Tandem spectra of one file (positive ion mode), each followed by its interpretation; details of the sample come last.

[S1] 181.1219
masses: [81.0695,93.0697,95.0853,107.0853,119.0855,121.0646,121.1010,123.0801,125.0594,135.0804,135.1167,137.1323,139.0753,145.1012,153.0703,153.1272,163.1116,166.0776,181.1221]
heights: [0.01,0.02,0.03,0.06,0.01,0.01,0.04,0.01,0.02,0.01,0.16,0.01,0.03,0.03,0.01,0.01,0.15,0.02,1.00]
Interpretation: [M+H]+, C11H16O2, CC1(C)CCCC2(C)OC(=O)C=C12, Dihydroactinidiolide [level 2]. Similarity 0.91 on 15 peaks. Retention time: 711 s.
Assigned peaks: 81.0695 = C6H9+; 93.0697 = C7H9+ (loss of C4H8O2); 95.0853 = C7H11+ (loss of C4H6O2); 107.0853 = C8H11+ (loss of C3H6O2); 119.0855 = C9H11+ (loss of C2H6O2); 121.1010 = C9H13+ (loss of C2H4O2); 123.0801 = C8H11O+ (loss of C3H6O); 125.0594 = C7H9O2+ (loss of C4H8); 135.1167 = C10H15+ (loss of CH2O2); 137.1323 = C10H17+ (loss of CO2); 139.0753 = C8H11O2+ (loss of C3H6); 145.1012 = C11H13+ (loss of 2 H2O); 153.1272 = C10H17O+ (loss of CO); 163.1116 = C11H15O+ (loss of H2O); 181.1221 = precursor

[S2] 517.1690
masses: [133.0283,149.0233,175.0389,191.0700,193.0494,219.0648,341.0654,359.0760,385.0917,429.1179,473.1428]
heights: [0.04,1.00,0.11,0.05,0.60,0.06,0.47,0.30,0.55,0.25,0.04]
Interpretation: The ion is C26H29O11+. Estimated probability 0.95. Retention time: 718 s.
Assigned peaks: 133.0283 = C8H5O2+; 149.0233 = C8H5O3+; 175.0389 = C10H7O3+; 191.0700 = C11H11O3+; 193.0494 = C10H9O4+; 219.0648 = C12H11O4+; 341.0654 = C18H13O7+; 359.0760 = C18H15O8+; 385.0917 = C20H17O8+; 429.1179 = C22H21O9+ (loss of C4H8O2); 473.1428 = C24H25O10+ (loss of C2H4O)

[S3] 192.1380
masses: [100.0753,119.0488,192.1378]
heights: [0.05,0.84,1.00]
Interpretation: The ion is C12H18NO+. Class: Benzene and substituted derivatives. Estimated probability 1.00. Retention time: 721 s.
Assigned peaks: 100.0753 = C5H10NO+ (loss of C7H8); 119.0488 = C8H7O+ (loss of C4H11N); 192.1378 = precursor

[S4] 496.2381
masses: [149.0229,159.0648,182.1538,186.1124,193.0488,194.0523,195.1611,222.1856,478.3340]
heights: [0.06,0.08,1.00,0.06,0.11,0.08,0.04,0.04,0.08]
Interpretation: No confident match or formula. Retention time: 709 s.

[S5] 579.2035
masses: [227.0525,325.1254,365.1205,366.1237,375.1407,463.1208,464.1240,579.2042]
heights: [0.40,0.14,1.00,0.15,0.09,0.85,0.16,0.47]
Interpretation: C26H36NaO13+; most likely C26H36O13 as [M+Na]+. No structure assigned. Estimated probability 0.97. Retention time: 716 s.
Assigned peaks: 227.0525 = C8H12NaO6+; 325.1254 = C14H22NaO7+; 365.1205 = C16H22NaO8+; 375.1407 = C18H24NaO7+; 463.1208 = C20H24NaO11+; 579.2042 = precursor

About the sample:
Source given for the study: environmental samples
Mass spectrometer: Q Exactive
Preparation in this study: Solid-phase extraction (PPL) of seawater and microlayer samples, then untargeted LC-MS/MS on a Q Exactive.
Sample metadata: extract: solid-phase extraction (PPL); material: dissolved organic matter; setting: seaspray mesocosm
Project: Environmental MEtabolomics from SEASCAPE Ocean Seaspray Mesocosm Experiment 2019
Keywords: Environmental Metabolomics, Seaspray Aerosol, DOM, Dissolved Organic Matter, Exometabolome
